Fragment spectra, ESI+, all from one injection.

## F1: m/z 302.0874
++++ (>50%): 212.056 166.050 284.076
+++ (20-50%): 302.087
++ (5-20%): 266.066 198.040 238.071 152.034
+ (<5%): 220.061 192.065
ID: Likely formula C12H15NO8 ([M+H]+, ion C12H16NO8+). Retention 35 s.
Annotated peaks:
152.034 = C7H6NO3+
166.050 = C8H8NO3+
198.040 = C8H8NO5+
212.056 = C9H10NO5+ (C3H6O3 lost)
220.061 = C11H10NO4+ (CH6O4 lost)
238.071 = C11H12NO5+ (CH2O2 + H2O lost)
266.066 = C12H12NO6+ (2 H2O lost)
284.076 = C12H14NO7+ (H2O lost)
302.087 = C12H16NO8+ precursor

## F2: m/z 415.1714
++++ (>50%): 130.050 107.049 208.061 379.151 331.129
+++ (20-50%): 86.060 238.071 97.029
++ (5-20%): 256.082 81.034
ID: Likely formula C18H26N2O9 ([M+H]+, ion C18H27N2O9+). Class: Carboxylic acids and derivatives. Retention 36 s.
Annotated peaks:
81.034 = C5H5O+
86.060 = C4H8NO+
97.029 = C5H5O2+
107.049 = C7H7O+
130.050 = C5H8NO3+
208.061 = C10H10NO4+
238.071 = C11H12NO5+
256.082 = C11H14NO6+
331.129 = C17H19N2O5+ (CH8O4 lost)
379.151 = C18H23N2O7+ (2 H2O lost)

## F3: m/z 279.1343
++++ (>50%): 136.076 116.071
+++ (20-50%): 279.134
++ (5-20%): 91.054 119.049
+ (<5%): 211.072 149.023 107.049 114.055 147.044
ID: [M+H]+, C14H18N2O4, NC(Cc1ccc(O)cc1)C(=O)N1CCCC1C(=O)O, tyrosyl-proline [level 2]. Belongs to Organic acids and derivatives > Carboxylic acids and derivatives. Retention 37 s.
Annotated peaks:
91.054 = C7H7+ benzyl/tropylium
114.055 = C5H8NO2+ (*N1CCCC1C(=O)O)
116.071 = C5H10NO2+ (*N1CCCC1C(=O)O)
119.049 = C8H7O+
136.076 = C8H10NO+ tyrosine immonium
147.044 = C9H7O2+
279.134 = C14H19N2O4+ precursor

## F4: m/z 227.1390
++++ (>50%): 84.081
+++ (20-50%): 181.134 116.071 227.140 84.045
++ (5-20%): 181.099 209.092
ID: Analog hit: gamma-L-Glutamyl-L-pipecolic acid | NC(CCC(=O)N1CCCCC1C(=O)O)C(=O)O | [M+H]+ | delta -31.9898 | -O2. Formula C11H18N2O3, [M+H]+. The link is tentative. Retention 37 s.
Annotated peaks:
84.045 = C4H6NO+
84.081 = C5H10N+
116.071 = C5H10NO2+
181.134 = C10H17N2O+ (CH2O2 lost)
227.140 = C11H19N2O3+ precursor

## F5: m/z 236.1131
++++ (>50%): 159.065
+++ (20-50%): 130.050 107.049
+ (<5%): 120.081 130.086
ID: Composition C9H18NO6+; not identified further. Retention 37 s.
Annotated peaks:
107.049 = C7H7O+
159.065 = C7H11O4+ (C2H7NO2 lost)

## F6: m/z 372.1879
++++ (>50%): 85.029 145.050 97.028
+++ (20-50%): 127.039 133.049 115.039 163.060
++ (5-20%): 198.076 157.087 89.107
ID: Likely formula C14H26O10 ([M+NH4]+, ion C14H30NO10+). Class: Organooxygen compounds. Retention 38 s.
Possible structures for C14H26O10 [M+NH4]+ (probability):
CCCOC1OC(COC2OCC(O)C(O)C2O)C(O)C(O)C1O: 17%
CC(C)OC1OC(COC2OCC(O)C(O)C2O)C(O)C(O)C1O: 4%
CC(C)OC1OC(COC2OCC(O)(CO)C2O)C(O)C(O)C1O: 3%
something else: 76%
Annotated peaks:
85.029 = C4H5O2+
97.028 = C5H5O2+
115.039 = C5H7O3+
127.039 = C6H7O3+
133.049 = C5H9O4+
145.050 = C6H9O4+
157.087 = C8H13O3+
163.060 = C6H11O5+
198.076 = C9H12NO4+

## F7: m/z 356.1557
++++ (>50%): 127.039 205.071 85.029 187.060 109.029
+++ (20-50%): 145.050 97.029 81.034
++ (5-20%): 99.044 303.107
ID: Likely formula C13H22O10 ([M+NH4]+, ion C13H26NO10+). Retention 52 s.
Annotated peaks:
81.034 = C5H5O+
85.029 = C4H5O2+
97.029 = C5H5O2+
99.044 = C5H7O2+
109.029 = C6H5O2+
127.039 = C6H7O3+
145.050 = C6H9O4+
187.060 = C8H11O5+
205.071 = C8H13O6+
303.107 = C13H19O8+ (2 H2O + NH3 lost)

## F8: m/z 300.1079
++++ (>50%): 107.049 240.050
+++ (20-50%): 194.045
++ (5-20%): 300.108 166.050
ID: Composition C13H18NO7+; not identified further. Class: Organooxygen compounds. Retention 52 s.
Annotated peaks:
107.049 = C7H7O+
166.050 = C8H8NO3+
194.045 = C9H8NO4+
240.050 = C10H10NO6+ (C3H8O lost)
300.108 = C13H18NO7+ precursor

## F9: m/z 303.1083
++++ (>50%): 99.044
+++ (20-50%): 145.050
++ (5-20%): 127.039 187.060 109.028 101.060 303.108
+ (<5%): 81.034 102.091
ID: Composition C13H19O8+; not identified further. Retention 53 s.
Annotated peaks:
81.034 = C5H5O+
99.044 = C5H7O2+
101.060 = C5H9O2+
109.028 = C6H5O2+
127.039 = C6H7O3+
145.050 = C6H9O4+
187.060 = C8H11O5+
303.108 = C13H19O8+ precursor

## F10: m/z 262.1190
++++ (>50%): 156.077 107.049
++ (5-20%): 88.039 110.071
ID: Likely formula C13H15N3O3 ([M+H]+, ion C13H16N3O3+). Class: Carboxylic acids and derivatives. Retention 55 s.
Annotated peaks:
88.039 = C3H6NO2+
107.049 = C7H7O+
110.071 = C5H8N3+
156.077 = C6H10N3O2+

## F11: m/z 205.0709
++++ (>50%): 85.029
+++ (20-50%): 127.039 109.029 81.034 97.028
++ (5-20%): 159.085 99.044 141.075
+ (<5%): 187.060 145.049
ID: Composition C8H13O6+; not identified further. Retention 57 s.
Annotated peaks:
81.034 = C5H5O+
85.029 = C4H5O2+
97.028 = C5H5O2+
99.044 = C5H7O2+
109.029 = C6H5O2+ (C2H8O4 lost)
127.039 = C6H7O3+ (C2H6O3 lost)

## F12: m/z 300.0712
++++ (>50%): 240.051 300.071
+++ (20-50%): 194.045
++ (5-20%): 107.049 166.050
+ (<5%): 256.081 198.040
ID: Tentative composition C12H14NO8+. Retention 61 s.
Annotated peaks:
107.049 = C7H7O+
166.050 = C8H8NO3+
194.045 = C9H8NO4+
240.051 = C10H10NO6+ (C2H4O2 lost)
300.071 = C12H14NO8+ precursor

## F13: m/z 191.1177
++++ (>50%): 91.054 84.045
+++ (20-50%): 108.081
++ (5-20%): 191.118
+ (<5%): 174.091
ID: Likely formula C11H14N2O ([M+H]+, ion C11H15N2O+). Retention 72 s.
Annotated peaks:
84.045 = C4H6NO+
91.054 = C7H7+
108.081 = C7H10N+ (C4H5NO lost)
174.091 = C11H12NO+ (NH3 lost)
191.118 = C11H15N2O+ precursor

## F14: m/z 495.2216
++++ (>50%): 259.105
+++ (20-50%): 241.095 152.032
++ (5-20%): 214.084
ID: Composition C24H32N4NaO6+; not identified further. Class: Carboxylic acids and derivatives. Retention 74 s.
Annotated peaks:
152.032 = C5H7NNaO3+
214.084 = C11H13NNaO2+
241.095 = C12H14N2NaO2+
259.105 = C12H16N2NaO3+

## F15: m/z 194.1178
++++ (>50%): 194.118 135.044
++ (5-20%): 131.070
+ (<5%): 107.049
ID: Composition C11H16NO2+; not identified further. Retention 76 s.
Annotated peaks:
107.049 = C7H7O+ (C4H9NO lost)
135.044 = C8H7O2+ (C3H9N lost)
194.118 = C11H16NO2+ precursor

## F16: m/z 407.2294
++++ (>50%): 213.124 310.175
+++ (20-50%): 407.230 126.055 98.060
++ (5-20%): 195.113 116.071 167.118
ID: Likely formula C20H30N4O5 ([M+H]+, ion C20H31N4O5+). Retention 83 s.
Possible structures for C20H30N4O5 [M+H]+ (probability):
O=C(O)C1CCCN1C(=O)C1CCCN1C(=O)C1CCCN1C(=O)C1CCCN1 (in silico): 22%
O=C(OC(=O)C1CCCN1C(=O)C1CCCN1)C1CCCN1C(=O)C1CCCN1: 4%
something else: 74%
Annotated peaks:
98.060 = C5H8NO+
116.071 = C5H10NO2+
126.055 = C6H8NO2+
167.118 = C9H15N2O+
195.113 = C10H15N2O2+
213.124 = C10H17N2O3+
310.175 = C15H24N3O4+ (C5H7NO lost)
407.230 = C20H31N4O5+ precursor

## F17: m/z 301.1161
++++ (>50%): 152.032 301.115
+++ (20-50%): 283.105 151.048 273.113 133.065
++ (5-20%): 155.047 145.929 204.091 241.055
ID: Likely formula C14H18N2O4 ([M+Na]+, ion C14H18N2NaO4+). Class: Carboxylic acids and derivatives. Retention 84 s.
Possible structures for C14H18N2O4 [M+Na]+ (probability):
NC(=O)CCC(NCC=Cc1ccc(O)cc1)C(=O)O (in silico): 9%
NC(CCC(=O)NC1c2ccccc2CC1O)C(=O)O (in silico): 4%
something else: 87%
Annotated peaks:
133.065 = C9H9O+
151.048 = C5H8N2NaO2+
152.032 = C5H7NNaO3+
155.047 = C9H8NaO+
283.105 = C14H16N2NaO3+ (H2O lost)
301.115 = C14H18N2NaO4+ precursor

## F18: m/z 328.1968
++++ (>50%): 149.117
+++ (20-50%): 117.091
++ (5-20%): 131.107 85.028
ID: Likely formula C13H26O8 ([M+NH4]+, ion C13H30NO8+). Retention 85 s.
Annotated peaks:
85.028 = C4H5O2+
117.091 = C6H13O2+
131.107 = C7H15O2+
149.117 = C7H17O3+

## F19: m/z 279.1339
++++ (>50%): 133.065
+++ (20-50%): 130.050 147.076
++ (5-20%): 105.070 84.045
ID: Likely formula C14H18N2O4 ([M+H]+, ion C14H19N2O4+). Class: Carboxylic acids and derivatives. Retention 85 s.
Possible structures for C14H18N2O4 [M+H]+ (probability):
NC(=O)CCC(NCC=Cc1ccc(O)cc1)C(=O)O (in silico): 8%
NC(CCC(=O)NC1CCOc2ccccc21)C(=O)O (in silico): 5%
something else: 87%
Annotated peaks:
84.045 = C4H6NO+
105.070 = C8H9+
130.050 = C5H8NO3+
133.065 = C9H9O+
147.076 = C5H11N2O3+

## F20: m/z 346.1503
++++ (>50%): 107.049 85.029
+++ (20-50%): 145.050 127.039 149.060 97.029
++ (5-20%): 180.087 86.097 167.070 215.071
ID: Composition C15H24NO8+; not identified further. Class: Organooxygen compounds. Retention 88 s.
Annotated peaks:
85.029 = C4H5O2+
97.029 = C5H5O2+
107.049 = C7H7O+
127.039 = C6H7O3+
145.050 = C6H9O4+
149.060 = C9H9O2+
167.070 = C9H11O3+
180.087 = C6H14NO5+
215.071 = C13H11O3+

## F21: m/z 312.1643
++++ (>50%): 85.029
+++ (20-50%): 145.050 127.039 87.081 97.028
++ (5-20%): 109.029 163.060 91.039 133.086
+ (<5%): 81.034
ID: Likely formula C12H22O8 ([M+NH4]+, ion C12H26NO8+). Retention 89 s.
Annotated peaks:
81.034 = C5H5O+
85.029 = C4H5O2+
87.081 = C5H11O+
91.039 = C3H7O3+
97.028 = C5H5O2+
109.029 = C6H5O2+
127.039 = C6H7O3+
133.086 = C6H13O3+
145.050 = C6H9O4+
163.060 = C6H11O5+

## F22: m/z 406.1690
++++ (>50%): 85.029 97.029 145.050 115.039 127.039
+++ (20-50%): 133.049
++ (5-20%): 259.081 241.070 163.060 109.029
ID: Likely formula C17H24O10 ([M+NH4]+, ion C17H28NO10+). Retention 92 s.
Possible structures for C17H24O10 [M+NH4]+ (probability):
OC1COC(OCC2OC(Oc3ccccc3)C(O)C(O)C2O)C(O)C1O: 43%
OCC1OC(OCC2OC(Oc3ccccc3)C(O)C(O)C2O)C(O)C1O: 22%
OCC1(O)COC(OCC2OC(Oc3ccccc3)C(O)C(O)C2O)C1O: 4%
something else: 31%
Annotated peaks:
85.029 = C4H5O2+
97.029 = C5H5O2+
109.029 = C6H5O2+
115.039 = C5H7O3+
127.039 = C6H7O3+
133.049 = C5H9O4+
145.050 = C6H9O4+
163.060 = C6H11O5+
241.070 = C11H13O6+
259.081 = C11H15O7+

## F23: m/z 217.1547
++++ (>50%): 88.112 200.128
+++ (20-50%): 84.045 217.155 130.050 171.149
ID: Likely formula C10H20N2O3 ([M+H]+, ion C10H21N2O3+). Class: Carboxylic acids and derivatives. Retention 94 s.
Possible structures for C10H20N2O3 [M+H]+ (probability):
2-amino-5-oxo-5-(pentylamino)pentanoic acid, CCCCCNC(=O)CCC(N)C(=O)O: 17%
CC(C)CCNC(=O)CCC(N)C(=O)O (in silico): 8%
2-amino-5-(2-methylbutylamino)-5-oxopentanoic acid, CCC(C)CNC(=O)CCC(N)C(=O)O (in silico): 5%
something else: 70%
Annotated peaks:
84.045 = C4H6NO+
88.112 = C5H14N+
130.050 = C5H8NO3+ (C5H13N lost)
171.149 = C9H19N2O+ (CH2O2 lost)
200.128 = C10H18NO3+ (NH3 lost)
217.155 = C10H21N2O3+ precursor

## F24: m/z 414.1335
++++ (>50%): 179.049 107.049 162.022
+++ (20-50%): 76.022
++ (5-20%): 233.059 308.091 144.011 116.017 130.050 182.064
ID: Composition C17H24N3O7S+; not identified further. Class: Carboxylic acids and derivatives. Retention 94 s.
Annotated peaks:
76.022 = C2H6NS+
107.049 = C7H7O+
116.017 = C4H6NOS+
130.050 = C5H8NO3+
144.011 = C5H6NO2S+
162.022 = C5H8NO3S+
182.064 = C9H12NOS+
308.091 = C10H18N3O6S+

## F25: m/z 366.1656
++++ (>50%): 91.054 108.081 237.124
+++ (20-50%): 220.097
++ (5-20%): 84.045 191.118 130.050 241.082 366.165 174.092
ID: Likely formula C17H23N3O6 ([M+H]+, ion C17H24N3O6+). Class: Carboxylic acids and derivatives. Retention 95 s.
Possible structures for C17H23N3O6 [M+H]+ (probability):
NC(CCC(=O)NC(CCC(=O)NCc1ccccc1)C(=O)O)C(=O)O (in silico): 23%
something else: 77%
Annotated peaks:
84.045 = C4H6NO+
91.054 = C7H7+
108.081 = C7H10N+
130.050 = C5H8NO3+
174.092 = C11H12NO+
191.118 = C11H15N2O+
220.097 = C12H14NO3+
237.124 = C12H17N2O3+
241.082 = C10H13N2O5+
366.165 = C17H24N3O6+ precursor

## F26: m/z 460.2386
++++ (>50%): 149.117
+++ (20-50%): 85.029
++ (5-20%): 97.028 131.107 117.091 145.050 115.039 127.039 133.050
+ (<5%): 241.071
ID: Likely formula C18H34O12 ([M+NH4]+, ion C18H38NO12+). Retention 96 s.
Annotated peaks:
85.029 = C4H5O2+
97.028 = C5H5O2+
115.039 = C5H7O3+
117.091 = C6H13O2+
127.039 = C6H7O3+
131.107 = C7H15O2+
133.050 = C5H9O4+
145.050 = C6H9O4+
149.117 = C7H17O3+

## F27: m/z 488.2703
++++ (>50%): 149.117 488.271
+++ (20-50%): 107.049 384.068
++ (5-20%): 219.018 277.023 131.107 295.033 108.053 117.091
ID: Composition C20H42NO12+; not identified further. Retention 97 s.
Annotated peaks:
107.049 = C7H7O+
117.091 = C6H13O2+
131.107 = C7H15O2+
149.117 = C7H17O3+
488.271 = C20H42NO12+ precursor

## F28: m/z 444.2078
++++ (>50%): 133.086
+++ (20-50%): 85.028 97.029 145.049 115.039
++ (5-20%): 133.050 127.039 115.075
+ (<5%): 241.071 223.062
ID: Likely formula C17H30O12 ([M+NH4]+, ion C17H34NO12+). Class: Fatty Acyls. Retention 99 s.
Annotated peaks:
85.028 = C4H5O2+
97.029 = C5H5O2+
115.039 = C5H7O3+
115.075 = C6H11O2+
127.039 = C6H7O3+
133.050 = C5H9O4+
133.086 = C6H13O3+
145.049 = C6H9O4+
241.071 = C11H13O6+

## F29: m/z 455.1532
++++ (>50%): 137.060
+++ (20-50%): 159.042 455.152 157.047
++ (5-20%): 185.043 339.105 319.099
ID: Likely formula C19H28O11 ([M+Na]+, ion C19H28NaO11+). Retention 104 s.
Annotated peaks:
137.060 = C8H9O2+
157.047 = C5H10NaO4+
159.042 = C8H8NaO2+
185.043 = C6H10NaO5+
319.099 = C11H20NaO9+
339.105 = C14H20NaO8+
455.152 = C19H28NaO11+ precursor

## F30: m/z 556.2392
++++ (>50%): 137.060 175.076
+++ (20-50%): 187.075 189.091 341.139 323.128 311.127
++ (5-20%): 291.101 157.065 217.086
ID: Level 2: C26H34O12 | [M+NH4]+ | COc1cc(C(O)C2COC(c3ccc(OC4OC(CO)C(O)C(O)C4O)c(OC)c3)C2CO)ccc1O A positional isomer or stereoisomer could give the same spectrum. Class: Lignans, neolignans and related compounds / Lignan glycosides. Retention 105 s.
Annotated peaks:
137.060 = C8H9O2+
157.065 = C11H9O+
175.076 = C11H11O2+
187.075 = C12H11O2+
189.091 = C12H13O2+
217.086 = C13H13O3+
291.101 = C19H15O3+

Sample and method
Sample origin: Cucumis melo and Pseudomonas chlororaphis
Acquired on: Q Exactive
Preparation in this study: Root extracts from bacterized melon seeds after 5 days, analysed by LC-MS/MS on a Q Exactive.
Sample metadata: time: 5 days; material: seed root; strain: 3610; setting: root position: extremo
Study: Bacterized roots 3
Keywords: bacterial interactions
Accession: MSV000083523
